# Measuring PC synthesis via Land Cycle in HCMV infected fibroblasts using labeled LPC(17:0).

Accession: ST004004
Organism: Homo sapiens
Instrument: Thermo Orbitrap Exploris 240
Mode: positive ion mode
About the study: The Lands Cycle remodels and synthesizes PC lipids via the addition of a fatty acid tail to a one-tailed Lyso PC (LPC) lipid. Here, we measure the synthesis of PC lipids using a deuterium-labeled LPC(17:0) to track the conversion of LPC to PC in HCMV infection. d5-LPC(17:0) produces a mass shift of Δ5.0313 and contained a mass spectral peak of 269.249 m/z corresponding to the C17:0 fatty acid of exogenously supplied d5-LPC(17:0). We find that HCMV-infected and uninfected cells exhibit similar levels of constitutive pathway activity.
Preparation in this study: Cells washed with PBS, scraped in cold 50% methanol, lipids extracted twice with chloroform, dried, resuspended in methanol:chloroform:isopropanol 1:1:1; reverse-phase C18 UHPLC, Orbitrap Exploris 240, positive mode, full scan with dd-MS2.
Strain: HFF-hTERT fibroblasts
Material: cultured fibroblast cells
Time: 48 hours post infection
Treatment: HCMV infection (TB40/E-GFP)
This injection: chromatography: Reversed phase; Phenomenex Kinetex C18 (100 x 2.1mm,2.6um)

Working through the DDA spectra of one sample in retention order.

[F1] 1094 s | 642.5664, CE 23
72.055 29.0
102.128 48.8
135.080 41.6 = C9H11O+
173.097 52.5 = C12H13O+
191.107 72.3 = C12H15O2+
397.332 64.4 = C24H45O4+
425.364 40.6 = C26H49O4+
453.393 95.2 = C28H53O4+
475.248 39.6
481.425 100.0 = C30H57O4+
Interpretation: Ion formula C38H76NO6+; adduct and structure open. Likely class: Glycerolipids.

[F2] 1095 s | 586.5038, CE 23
89.060 66.2
133.086 75.3
177.112 36.1
202.089 34.9
228.971 27.9
243.231 24.8 = C15H31O2+
369.302 30.9
397.330 92.5 = C24H45O4+
425.363 100.0 = C26H49O4+
569.427 59.7
Interpretation: Ion formula probably C34H68NO6+.

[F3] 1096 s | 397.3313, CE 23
57.070 6.8 = C4H9+
71.086 2.6 = C5H11+
81.070 8.3 = C6H9+
85.101 1.2 = C6H13+
95.086 2.4 = C7H11+
99.080 1.9 = C6H11O+
109.101 1.6 = C8H13+
127.112 10.4 = C8H15O+
155.143 9.3 = C10H19O+
397.331 100.0 = C24H45O4+ precursor
Interpretation: Ion formula C24H45O4+; adduct and structure open. Likely class: Fatty Acyls. Possibly formed in the source.

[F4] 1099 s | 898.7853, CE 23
228.967 5.2
263.237 6.0 = C18H31O+
599.502 77.0 = C39H67O4+
599.564 3.7
600.502 12.1
601.517 100.0 = C39H69O4+
601.580 5.2
602.521 4.6
603.531 12.8
881.752 5.8
Interpretation: Lipid: TG 54:5 (C57H100O6, [M+NH4]+).

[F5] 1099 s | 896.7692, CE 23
202.089 4.3
511.235 2.4
597.488 9.2 = C39H65O4+
599.502 100.0 = C39H67O4+
600.510 4.2
601.518 8.0 = C39H69O4+
606.333 2.6
842.902 2.6
879.737 6.4
896.763 2.9 = C57H102NO6+ precursor
Interpretation: [M+NH4]+ of TG 54:6, C57H98O6 (rule-based lipid annotation). Sum composition; the individual chains are not resolved.

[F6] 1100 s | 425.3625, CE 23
57.070 4.5 = C4H9+
71.085 2.1 = C5H11+
81.070 8.9 = C6H9+
95.085 3.5 = C7H11+
99.080 2.3 = C6H11O+
109.101 1.9 = C8H13+
127.112 5.4 = C8H15O+
155.143 10.5 = C10H19O+
183.174 3.3 = C12H23O+
425.362 100.0 = C26H49O4+ precursor
Interpretation: Ion formula C26H49O4+; adduct and structure open. Possibly formed in the source.

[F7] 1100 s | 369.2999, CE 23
57.070 13.5 = C4H9+
67.054 0.9
81.070 7.1 = C6H9+
99.080 3.9 = C6H11O+
109.101 3.6 = C8H13+
127.112 26.9 = C8H15O+
145.122 1.0
155.143 1.0
225.185 1.3 = C14H25O2+
369.300 100.0 = C22H41O4+ precursor
Interpretation: Ion formula C22H41O4+; adduct and structure open. Likely class: Fatty Acyls.

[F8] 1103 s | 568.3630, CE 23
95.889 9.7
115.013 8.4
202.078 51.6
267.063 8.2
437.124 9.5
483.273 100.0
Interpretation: No annotation.

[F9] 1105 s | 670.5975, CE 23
102.128 91.1
201.068 30.8
268.952 28.2
289.009 26.3
369.299 27.7 = C22H41O4+
425.362 25.7 = C26H49O4+
453.395 58.8 = C28H53O4+
481.426 83.6 = C30H57O4+
509.456 100.0 = C32H61O4+
589.371 27.9
Interpretation: Ion formula C40H80NO6+; adduct and structure open. Likely class: Glycerolipids.

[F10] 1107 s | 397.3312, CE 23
57.070 7.0 = C4H9+
71.086 2.5 = C5H11+
81.070 8.4 = C6H9+
85.101 1.2 = C6H13+
95.085 2.5 = C7H11+
99.080 2.3 = C6H11O+
109.101 1.4 = C8H13+
127.112 11.9 = C8H15O+
155.143 10.4 = C10H19O+
397.331 100.0 = C24H45O4+ precursor
Interpretation: Ion formula C24H45O4+; adduct and structure open. Likely class: Fatty Acyls. Possibly formed in the source.

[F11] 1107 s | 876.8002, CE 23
102.128 6.8 = C6H16N+
132.999 3.9
265.253 4.5 = C18H33O+
575.505 10.7 = C37H67O4+
577.460 5.1
577.518 100.0 = C37H69O4+
578.520 5.8
579.531 13.1
603.534 67.9 = C39H71O4+
604.536 4.9
Interpretation: triacylglycerol; TG 52:2; C55H102O6; [M+NH4]+.

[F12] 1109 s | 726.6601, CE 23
102.128 100.0
169.902 22.3
228.963 26.9
263.936 19.2
297.006 17.4
310.170 19.5
391.464 20.5
425.362 26.5 = C26H49O4+
537.486 42.0 = C34H65O4+
542.606 25.2
Interpretation: Ion formula C44H88NO6+; adduct and structure open. Likely class: Glycerolipids.
